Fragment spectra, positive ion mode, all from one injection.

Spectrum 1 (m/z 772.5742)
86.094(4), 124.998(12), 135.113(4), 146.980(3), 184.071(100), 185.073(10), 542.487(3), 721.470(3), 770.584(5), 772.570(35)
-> C43H83NO8P+; most likely C43H82NO8P as [M+H]+. No structure assigned. Likely class: Glycerophospholipids. Elutes at 1008 s. CE 20.
Annotated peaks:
  86.094 C5H12N+
  124.998 C2H6O4P+
  184.071 C5H15NO4P+

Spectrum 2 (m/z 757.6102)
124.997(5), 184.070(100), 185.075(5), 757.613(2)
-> C43H86N2O6P+; most likely C43H85N2O6P as [M+H]+. No structure assigned. Likely class: Sphingolipids. Elutes at 1008 s. CE 20.
Annotated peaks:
  124.997 C4HN2O3+
  184.070 C5H15NO4P+
  757.613 C43H86N2O6P+ (precursor)

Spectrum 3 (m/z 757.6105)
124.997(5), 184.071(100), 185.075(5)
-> C43H86N2O6P+; most likely C43H85N2O6P as [M+H]+. No structure assigned. Likely class: Sphingolipids. Elutes at 1009 s. CE 20.
Annotated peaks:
  124.997 C4HN2O3+
  184.071 C5H15NO4P+

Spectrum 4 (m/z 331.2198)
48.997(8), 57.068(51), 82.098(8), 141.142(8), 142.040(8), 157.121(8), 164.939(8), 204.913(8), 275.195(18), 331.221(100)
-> Unknown. Elutes at 1009 s. CE 20.

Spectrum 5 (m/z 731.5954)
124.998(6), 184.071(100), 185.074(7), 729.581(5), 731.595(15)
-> The ion is C41H84N2O6P+. Elutes at 1011 s. CE 20.
Annotated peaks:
  184.071 C5H15NO4P+
  731.595 C41H84N2O6P+ (precursor)

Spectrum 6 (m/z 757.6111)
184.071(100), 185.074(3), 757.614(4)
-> C43H86N2O6P+; most likely C43H85N2O6P as [M+H]+. No structure assigned. Likely class: Sphingolipids. Elutes at 1011 s. CE 20.
Annotated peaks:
  184.071 C5H15NO4P+
  757.614 C43H86N2O6P+ (precursor)

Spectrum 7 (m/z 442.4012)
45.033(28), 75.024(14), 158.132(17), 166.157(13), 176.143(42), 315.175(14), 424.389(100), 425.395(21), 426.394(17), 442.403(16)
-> Level 4: C30H52NO+. Elutes at 1015 s. CE 20.
Annotated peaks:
  45.033 C2H5O+
  166.157 C11H20N+
  176.143 C12H18N+
  424.389 C30H50N+ (H2O lost)
  442.403 C30H52NO+ (precursor)

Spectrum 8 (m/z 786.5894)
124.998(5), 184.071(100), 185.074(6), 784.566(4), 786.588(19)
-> The ion is C44H85NO8P+. Likely class: Glycerophospholipids. Elutes at 1016 s. CE 20.
Annotated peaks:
  124.998 C2H6O4P+
  184.071 C5H15NO4P+
  786.588 C44H85NO8P+ (precursor)

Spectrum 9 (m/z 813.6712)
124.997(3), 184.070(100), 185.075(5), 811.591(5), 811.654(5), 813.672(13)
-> [M+H]+ of SM 42:2;O2, C47H93N2O6P. Elutes at 1016 s. CE 20.
Annotated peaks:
  184.070 C5H15NO4P+
  813.672 C47H94N2O6P+ (precursor)

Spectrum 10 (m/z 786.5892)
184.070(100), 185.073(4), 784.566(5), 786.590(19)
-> The ion is C44H85NO8P+. Likely class: Glycerophospholipids. Elutes at 1017 s. CE 20.
Annotated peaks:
  184.070 C5H15NO4P+
  786.590 C44H85NO8P+ (precursor)

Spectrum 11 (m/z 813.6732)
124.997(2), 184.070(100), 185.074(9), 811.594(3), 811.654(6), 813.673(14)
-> [M+H]+ of SM 42:2;O2, C47H93N2O6P. Elutes at 1017 s. CE 20.
Annotated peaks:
  184.070 C5H15NO4P+
  813.673 C47H94N2O6P+ (precursor)

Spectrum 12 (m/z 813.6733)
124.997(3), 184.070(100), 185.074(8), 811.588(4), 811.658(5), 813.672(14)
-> [M+H]+ of SM 42:2;O2, C47H93N2O6P. Elutes at 1017 s. CE 20.
Annotated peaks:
  184.070 C5H15NO4P+
  813.672 C47H94N2O6P+ (precursor)

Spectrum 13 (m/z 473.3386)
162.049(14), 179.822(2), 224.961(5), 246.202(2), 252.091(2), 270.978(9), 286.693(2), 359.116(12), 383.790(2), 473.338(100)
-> Unknown. Elutes at 1019 s. CE 20.

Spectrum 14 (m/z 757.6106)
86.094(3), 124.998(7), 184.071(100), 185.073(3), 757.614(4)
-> C43H86N2O6P+; most likely C43H85N2O6P as [M+H]+. No structure assigned. Likely class: Sphingolipids. Elutes at 1021 s. CE 20.
Annotated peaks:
  184.071 C5H15NO4P+
  757.614 C43H86N2O6P+ (precursor)

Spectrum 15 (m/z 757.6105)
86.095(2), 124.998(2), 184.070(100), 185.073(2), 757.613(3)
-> C43H86N2O6P+; most likely C43H85N2O6P as [M+H]+. No structure assigned. Likely class: Sphingolipids. Elutes at 1021 s. CE 20.
Annotated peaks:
  184.070 C5H15NO4P+
  757.613 C43H86N2O6P+ (precursor)

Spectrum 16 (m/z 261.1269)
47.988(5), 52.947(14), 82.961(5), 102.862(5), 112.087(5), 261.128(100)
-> Not annotated. Elutes at 1025 s. CE 20.

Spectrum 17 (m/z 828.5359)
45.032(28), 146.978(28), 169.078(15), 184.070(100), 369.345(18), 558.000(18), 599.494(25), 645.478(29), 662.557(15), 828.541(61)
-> The ion is C46H80NNaO8P+. Likely class: Glycerophospholipids. This ion alone may not settle the call. Elutes at 1027 s. CE 20.
Annotated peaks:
  45.032 C2H5O+
  828.541 C46H80NNaO8P+ (precursor)

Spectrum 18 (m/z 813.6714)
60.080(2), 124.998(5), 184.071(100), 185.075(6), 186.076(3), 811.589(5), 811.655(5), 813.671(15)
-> [M+H]+ of SM 42:2;O2, C47H93N2O6P. Elutes at 1029 s. CE 20.
Annotated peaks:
  184.071 C5H15NO4P+
  813.671 C47H94N2O6P+ (precursor)

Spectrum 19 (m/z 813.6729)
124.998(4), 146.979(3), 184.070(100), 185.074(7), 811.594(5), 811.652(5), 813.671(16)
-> [M+H]+ of SM 42:2;O2, C47H93N2O6P. Elutes at 1030 s. CE 20.
Annotated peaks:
  184.070 C5H15NO4P+
  813.671 C47H94N2O6P+ (precursor)

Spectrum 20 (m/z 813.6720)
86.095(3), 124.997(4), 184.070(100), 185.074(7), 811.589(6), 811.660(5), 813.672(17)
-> [M+H]+ of SM 42:2;O2, C47H93N2O6P. Elutes at 1031 s. CE 20.
Annotated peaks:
  184.070 C5H15NO4P+
  813.672 C47H94N2O6P+ (precursor)

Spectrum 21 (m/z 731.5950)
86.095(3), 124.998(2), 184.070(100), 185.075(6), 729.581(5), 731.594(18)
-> The ion is C41H84N2O6P+. Elutes at 1036 s. CE 20.
Annotated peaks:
  184.070 C5H15NO4P+
  731.594 C41H84N2O6P+ (precursor)

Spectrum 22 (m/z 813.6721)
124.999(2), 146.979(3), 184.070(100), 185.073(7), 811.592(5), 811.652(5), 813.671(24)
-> [M+H]+ of SM 42:2;O2, C47H93N2O6P. Elutes at 1042 s. CE 20.
Annotated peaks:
  184.070 C5H15NO4P+
  813.671 C47H94N2O6P+ (precursor)

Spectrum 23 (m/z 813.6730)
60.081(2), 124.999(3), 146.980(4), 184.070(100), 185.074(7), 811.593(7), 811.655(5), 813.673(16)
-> [M+H]+ of SM 42:2;O2, C47H93N2O6P. Elutes at 1043 s. CE 20.
Annotated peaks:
  184.070 C5H15NO4P+
  813.673 C47H94N2O6P+ (precursor)

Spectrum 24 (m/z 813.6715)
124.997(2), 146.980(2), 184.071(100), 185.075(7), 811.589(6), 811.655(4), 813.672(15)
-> [M+H]+ of SM 42:2;O2, C47H93N2O6P. Elutes at 1044 s. CE 20.
Annotated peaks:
  184.071 C5H15NO4P+
  813.672 C47H94N2O6P+ (precursor)

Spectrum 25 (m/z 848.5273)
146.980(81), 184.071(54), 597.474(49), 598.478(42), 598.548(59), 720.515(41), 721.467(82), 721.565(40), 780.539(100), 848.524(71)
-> No confident match or formula. Elutes at 1047 s. CE 20.

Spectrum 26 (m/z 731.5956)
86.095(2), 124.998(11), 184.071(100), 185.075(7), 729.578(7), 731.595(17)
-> The ion is C41H84N2O6P+. Elutes at 1049 s. CE 20.
Annotated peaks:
  184.071 C5H15NO4P+
  731.595 C41H84N2O6P+ (precursor)

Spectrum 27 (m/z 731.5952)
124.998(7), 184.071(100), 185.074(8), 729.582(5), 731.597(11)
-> The ion is C41H84N2O6P+. Likely class: Sphingolipids. Elutes at 1049 s. CE 20.
Annotated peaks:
  184.071 C5H15NO4P+
  731.597 C41H84N2O6P+ (precursor)

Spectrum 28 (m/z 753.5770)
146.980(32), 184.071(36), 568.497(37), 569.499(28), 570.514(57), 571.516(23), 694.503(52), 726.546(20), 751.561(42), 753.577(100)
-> [M+Na]+ of SM 36:1;O2, C41H83N2O6P. This ion alone may not settle the call. Elutes at 1050 s. CE 20.
Annotated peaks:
  694.503 C38H74NNaO6P+ (C3H9N lost)
  753.577 C41H83N2NaO6P+ (precursor)

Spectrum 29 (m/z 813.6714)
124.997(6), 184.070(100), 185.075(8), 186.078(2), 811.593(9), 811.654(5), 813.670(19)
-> [M+H]+ of SM 42:2;O2, C47H93N2O6P. Elutes at 1056 s. CE 20.
Annotated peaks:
  124.997 C4HN2O3+
  184.070 C5H15NO4P+

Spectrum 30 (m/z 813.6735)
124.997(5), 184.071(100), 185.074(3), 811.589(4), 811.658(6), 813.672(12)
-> [M+H]+ of SM 42:2;O2, C47H93N2O6P. Elutes at 1056 s. CE 20.
Annotated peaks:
  124.997 C4HN2O3+
  184.071 C5H15NO4P+
  813.672 C47H94N2O6P+ (precursor)

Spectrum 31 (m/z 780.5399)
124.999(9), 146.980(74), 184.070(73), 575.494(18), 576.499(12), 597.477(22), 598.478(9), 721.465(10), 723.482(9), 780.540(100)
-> The ion is C42H80NNaO8P+. Likely class: Glycerophospholipids. Elutes at 1057 s. CE 20.
Annotated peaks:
  146.980 C2H5NaO4P+
  723.482 C39H73NaO8P+ (C3H7N lost)
  780.540 C42H80NNaO8P+ (precursor)

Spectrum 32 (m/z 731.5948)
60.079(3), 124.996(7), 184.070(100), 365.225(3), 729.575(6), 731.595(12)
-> The ion is C41H84N2O6P+. Elutes at 1062 s. CE 20.
Annotated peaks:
  124.996 C4HN2O3+
  184.070 C5H15NO4P+
  731.595 C41H84N2O6P+ (precursor)

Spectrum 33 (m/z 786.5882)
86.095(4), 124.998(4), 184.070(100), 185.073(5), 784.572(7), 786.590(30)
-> The ion is C44H85NO8P+. Likely class: Glycerophospholipids. Elutes at 1064 s. CE 20.
Annotated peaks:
  86.095 C5H12N+
  184.070 C5H15NO4P+
  786.590 C44H85NO8P+ (precursor)

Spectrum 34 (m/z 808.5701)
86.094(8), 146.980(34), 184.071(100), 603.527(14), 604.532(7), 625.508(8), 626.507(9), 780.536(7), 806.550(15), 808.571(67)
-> Unassigned. Elutes at 1069 s. CE 20.

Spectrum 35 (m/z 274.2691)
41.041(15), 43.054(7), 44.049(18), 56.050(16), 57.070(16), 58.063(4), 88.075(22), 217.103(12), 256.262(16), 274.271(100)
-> The ion is C16H36NO2+. Elutes at 1074 s. CE 20.
Annotated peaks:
  43.054 C3H7+
  57.070 C4H9+
  256.262 C16H34NO+ (H2O lost)
  274.271 C16H36NO2+ (precursor)

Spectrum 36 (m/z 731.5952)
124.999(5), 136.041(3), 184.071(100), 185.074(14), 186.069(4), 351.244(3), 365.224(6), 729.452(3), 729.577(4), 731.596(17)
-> The ion is C41H84N2O6P+. Likely class: Sphingolipids. Elutes at 1076 s. CE 20.
Annotated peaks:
  184.071 C5H15NO4P+
  731.596 C41H84N2O6P+ (precursor)

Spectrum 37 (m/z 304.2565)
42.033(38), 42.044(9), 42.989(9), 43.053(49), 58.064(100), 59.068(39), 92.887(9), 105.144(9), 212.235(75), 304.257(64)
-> C18H35NNaO+; most likely C18H35NO as [M+Na]+. No structure assigned. This ion alone may not settle the call. Elutes at 1081 s. CE 20.
Annotated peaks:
  42.033 C2H4N+
  43.053 C3H7+
  58.064 C3H8N+
  212.235 C14H30N+ (C4H5NaO lost)
  304.257 C18H35NNaO+ (precursor)

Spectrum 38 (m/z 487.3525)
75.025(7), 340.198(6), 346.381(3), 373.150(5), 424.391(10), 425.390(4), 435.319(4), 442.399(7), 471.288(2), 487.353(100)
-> Unassigned. Elutes at 1082 s. CE 20.

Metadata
Source: Homo sapiens
Acquired on: Bruker TIMS tof MS
Run details: extract: untreated raw urine; material: urine; chromatography: Reversed phase; Bruker Intensity Solo 1.8 C18-2 (2.1 × 100 mm 1.8 μm 90 Å); factor: Metabolite peak Area; sample source: Urine
Title: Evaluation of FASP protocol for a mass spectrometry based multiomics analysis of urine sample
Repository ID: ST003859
